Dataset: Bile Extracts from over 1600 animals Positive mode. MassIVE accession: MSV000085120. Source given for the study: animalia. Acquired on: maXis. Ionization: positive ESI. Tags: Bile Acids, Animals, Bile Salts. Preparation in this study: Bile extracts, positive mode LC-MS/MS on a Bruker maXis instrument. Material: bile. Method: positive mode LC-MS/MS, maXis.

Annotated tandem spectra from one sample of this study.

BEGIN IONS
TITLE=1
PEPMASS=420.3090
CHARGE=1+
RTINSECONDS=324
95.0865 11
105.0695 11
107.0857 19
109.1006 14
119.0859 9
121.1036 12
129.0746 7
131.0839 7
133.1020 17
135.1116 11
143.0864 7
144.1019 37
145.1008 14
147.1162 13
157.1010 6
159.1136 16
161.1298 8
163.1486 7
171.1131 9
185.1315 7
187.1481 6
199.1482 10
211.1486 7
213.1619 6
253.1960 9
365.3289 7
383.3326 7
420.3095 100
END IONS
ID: Composition C25H42NO4+; not identified further. (p = 0.95).
Peaks:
  95.0865 C7H11+
  105.0695 C8H9+
  107.0857 C8H11+
  109.1006 C8H13+
  119.0859 C9H11+
  131.0839 C10H11+
  133.1020 C10H13+
  143.0864 C11H11+
  144.1019 C7H14NO2+
  145.1008 C11H13+
  147.1162 C11H15+
  157.1010 C12H13+
  163.1486 C12H19+
  185.1315 C14H17+
  187.1481 C14H19+
  199.1482 C15H19+
  211.1486 C16H19+
  213.1619 C16H21+
  420.3095 C25H42NO4+ (precursor)

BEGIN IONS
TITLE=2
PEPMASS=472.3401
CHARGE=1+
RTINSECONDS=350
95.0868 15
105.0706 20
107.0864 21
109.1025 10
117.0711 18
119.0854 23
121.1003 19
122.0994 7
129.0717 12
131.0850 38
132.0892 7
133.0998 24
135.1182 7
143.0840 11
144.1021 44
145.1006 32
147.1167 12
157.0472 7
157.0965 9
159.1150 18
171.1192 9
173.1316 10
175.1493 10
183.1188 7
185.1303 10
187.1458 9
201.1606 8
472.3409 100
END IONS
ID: Composition C29H46NO4+; not identified further. (p = 1.00).
Peaks:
  95.0868 C7H11+
  105.0706 C8H9+
  107.0864 C8H11+
  109.1025 C8H13+
  117.0711 C9H9+
  119.0854 C9H11+
  121.1003 C9H13+
  131.0850 C10H11+
  133.0998 C10H13+
  143.0840 C11H11+
  144.1021 C7H14NO2+
  145.1006 C11H13+
  147.1167 C11H15+
  159.1150 C12H15+
  173.1316 C13H17+
  175.1493 C13H19+
  185.1303 C14H17+
  472.3409 C29H46NO4+ (precursor)

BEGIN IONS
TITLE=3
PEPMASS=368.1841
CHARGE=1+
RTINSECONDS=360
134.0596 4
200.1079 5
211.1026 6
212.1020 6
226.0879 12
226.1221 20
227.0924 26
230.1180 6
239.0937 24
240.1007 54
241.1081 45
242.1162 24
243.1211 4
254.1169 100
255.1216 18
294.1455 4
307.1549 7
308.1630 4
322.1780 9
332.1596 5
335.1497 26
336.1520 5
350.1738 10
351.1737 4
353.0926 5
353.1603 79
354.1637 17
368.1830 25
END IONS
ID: Composition C22H26NO4+; not identified further. (p = 0.91).
Peaks:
  200.1079 C13H14NO+ (C9H12O3 lost)
  226.0879 C14H12NO2+ (C8H14O2 lost)
  226.1221 C15H16NO+ (C7H10O3 lost)
  230.1180 C14H16NO2+ (C8H10O2 lost)
  240.1007 C15H14NO2+ (C7H12O2 lost)
  242.1162 C15H16NO2+ (C7H10O2 lost)
  254.1169 C16H16NO2+ (C6H10O2 lost)
  322.1780 C21H24NO2+ (CH2O2 lost)
  350.1738 C22H24NO3+ (H2O lost)
  368.1830 C22H26NO4+ (precursor)

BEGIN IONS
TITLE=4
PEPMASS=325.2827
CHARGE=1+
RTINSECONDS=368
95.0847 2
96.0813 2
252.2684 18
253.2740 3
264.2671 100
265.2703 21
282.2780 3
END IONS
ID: Composition C19H37N2O2+; not identified further. (p = 0.98).
Peaks:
  252.2684 C17H34N+ (C2H3NO2 lost)
  264.2671 C18H34N+ (CH3NO2 lost)

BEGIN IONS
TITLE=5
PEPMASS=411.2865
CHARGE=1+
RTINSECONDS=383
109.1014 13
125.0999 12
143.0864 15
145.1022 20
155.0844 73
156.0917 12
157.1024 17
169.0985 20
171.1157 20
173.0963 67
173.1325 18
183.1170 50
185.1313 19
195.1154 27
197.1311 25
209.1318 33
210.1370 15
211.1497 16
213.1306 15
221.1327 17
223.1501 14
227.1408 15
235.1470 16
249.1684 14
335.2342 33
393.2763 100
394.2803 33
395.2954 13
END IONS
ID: Composition C25H40NaO3+; not identified further. Class: Steroids and steroid derivatives. Another ion of the same compound would help confirm this. (p = 0.93).
Peaks:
  109.1014 C8H13+
  143.0864 C11H11+
  145.1022 C11H13+
  155.0844 C12H11+
  157.1024 C12H13+
  173.0963 C12H13O+
  173.1325 C13H17+
  183.1170 C14H15+
  209.1318 C16H17+
  211.1497 C16H19+
  221.1327 C17H17+ (C8H23NaO3 lost)
  393.2763 C25H38NaO2+ (H2O lost)

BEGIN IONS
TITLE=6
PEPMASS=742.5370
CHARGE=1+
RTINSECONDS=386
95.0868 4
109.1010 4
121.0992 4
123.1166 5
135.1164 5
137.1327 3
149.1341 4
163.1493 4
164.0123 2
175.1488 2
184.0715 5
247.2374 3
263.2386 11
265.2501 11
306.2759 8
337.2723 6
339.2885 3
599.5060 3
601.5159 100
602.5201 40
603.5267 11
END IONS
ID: Lipid: PE 36:3 (C41H76NO8P, [M+H]+). Only the total of carbons and double bonds is known.
Peaks:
  95.0868 C7H11+
  109.1010 C8H13+
  123.1166 C9H15+
  135.1164 C10H15+
  263.2386 C18H31O+
  265.2501 C18H33O+
  306.2759 C20H36NO+
  337.2723 C21H37O3+
  601.5159 C39H69O4+ (C2H8NO4P lost)

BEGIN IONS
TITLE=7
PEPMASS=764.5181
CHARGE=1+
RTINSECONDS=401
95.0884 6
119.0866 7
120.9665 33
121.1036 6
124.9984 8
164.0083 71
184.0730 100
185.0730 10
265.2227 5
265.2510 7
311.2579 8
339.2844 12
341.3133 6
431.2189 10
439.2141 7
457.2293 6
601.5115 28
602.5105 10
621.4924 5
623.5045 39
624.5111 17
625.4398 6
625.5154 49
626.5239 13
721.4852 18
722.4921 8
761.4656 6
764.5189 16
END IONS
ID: Composition C41H76NNaO8P+; not identified further. Class: Glycerophospholipids. (p = 0.98).
Peaks:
  119.0866 C9H11+
  164.0083 C2H8NNaO4P+
  339.2844 C19H40NaO3+
  457.2293 C21H39NaO7P+
  764.5189 C41H76NNaO8P+ (precursor)

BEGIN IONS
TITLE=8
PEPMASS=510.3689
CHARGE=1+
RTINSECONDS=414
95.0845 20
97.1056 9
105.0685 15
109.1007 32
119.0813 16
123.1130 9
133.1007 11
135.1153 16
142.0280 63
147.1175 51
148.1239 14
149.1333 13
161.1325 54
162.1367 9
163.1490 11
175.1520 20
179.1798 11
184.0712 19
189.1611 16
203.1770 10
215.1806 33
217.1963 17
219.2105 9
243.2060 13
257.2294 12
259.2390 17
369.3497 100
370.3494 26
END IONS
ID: Tentative composition C29H53NO4P+. Class: Steroids and steroid derivatives. (p = 0.74).
Peaks:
  95.0845 C7H11+
  105.0685 C8H9+
  109.1007 C8H13+
  133.1007 C10H13+
  135.1153 C10H15+
  147.1175 C11H15+
  149.1333 C11H17+
  161.1325 C12H17+
  163.1490 C12H19+
  179.1798 C13H23+
  184.0712 C5H15NO4P+
  203.1770 C15H23+
  215.1806 C16H23+
  217.1963 C16H25+
  219.2105 C16H27+
  369.3497 C27H45+ (C2H8NO4P lost)
  370.3494 C26H44N+ (C3H9O4P lost)

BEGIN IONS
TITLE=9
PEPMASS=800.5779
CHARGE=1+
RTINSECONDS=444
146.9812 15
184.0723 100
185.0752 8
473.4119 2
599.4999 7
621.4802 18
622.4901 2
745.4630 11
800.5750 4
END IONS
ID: Ion C44H83NO9P+, likely [M+H]+ of C44H82NO9P; structure open. (p = 0.90).
Peaks:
  184.0723 C5H15NO4P+
  599.4999 C39H67O4+
  800.5750 C44H83NO9P+ (precursor)

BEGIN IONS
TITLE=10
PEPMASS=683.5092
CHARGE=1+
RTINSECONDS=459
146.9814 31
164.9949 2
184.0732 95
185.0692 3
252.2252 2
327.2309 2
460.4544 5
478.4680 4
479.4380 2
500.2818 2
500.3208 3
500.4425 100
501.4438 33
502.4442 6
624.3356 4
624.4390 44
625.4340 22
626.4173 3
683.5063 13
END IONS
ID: Composition C36H73N2NaO6P+; not identified further. (p = 0.97).
Peaks:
  146.9814 C2H5NaO4P+
  460.4544 C31H58NO+
  624.4390 C33H64NNaO6P+ (C3H9N lost)
  625.4340 C32H63N2NaO6P+ (C4H10 lost)
  683.5063 C36H73N2NaO6P+ (precursor)

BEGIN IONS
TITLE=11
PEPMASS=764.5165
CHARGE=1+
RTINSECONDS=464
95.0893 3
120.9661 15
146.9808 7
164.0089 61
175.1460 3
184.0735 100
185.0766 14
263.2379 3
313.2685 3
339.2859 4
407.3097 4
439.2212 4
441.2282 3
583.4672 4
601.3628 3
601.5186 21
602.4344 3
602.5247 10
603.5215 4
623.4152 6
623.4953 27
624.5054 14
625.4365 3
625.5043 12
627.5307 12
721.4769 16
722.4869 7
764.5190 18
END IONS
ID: Composition C41H76NNaO8P+; not identified further. Class: Glycerophospholipids. (p = 0.98).
Peaks:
  146.9808 C2H5NaO4P+
  623.4152 C39H60O4P+ (C2H16NNaO4 lost)
  627.5307 C39H72NaO4+ (C2H4NO4P lost)
  721.4769 C39H71NaO8P+ (C2H5N lost)
  764.5190 C41H76NNaO8P+ (precursor)

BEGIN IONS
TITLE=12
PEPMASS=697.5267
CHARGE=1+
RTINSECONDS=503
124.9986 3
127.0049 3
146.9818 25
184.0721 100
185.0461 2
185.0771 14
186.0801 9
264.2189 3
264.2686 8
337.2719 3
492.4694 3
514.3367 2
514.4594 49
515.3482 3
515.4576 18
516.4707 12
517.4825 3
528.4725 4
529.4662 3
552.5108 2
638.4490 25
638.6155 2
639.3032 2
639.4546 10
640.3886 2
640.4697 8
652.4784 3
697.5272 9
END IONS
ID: Composition C37H75N2NaO6P+; not identified further. (p = 0.95).
Peaks:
  146.9818 C2H5NaO4P+
  264.2686 C18H34N+
  638.4490 C34H66NNaO6P+ (C3H9N lost)
  640.4697 C34H68NNaO6P+ (C3H7N lost)
  697.5272 C37H75N2NaO6P+ (precursor)
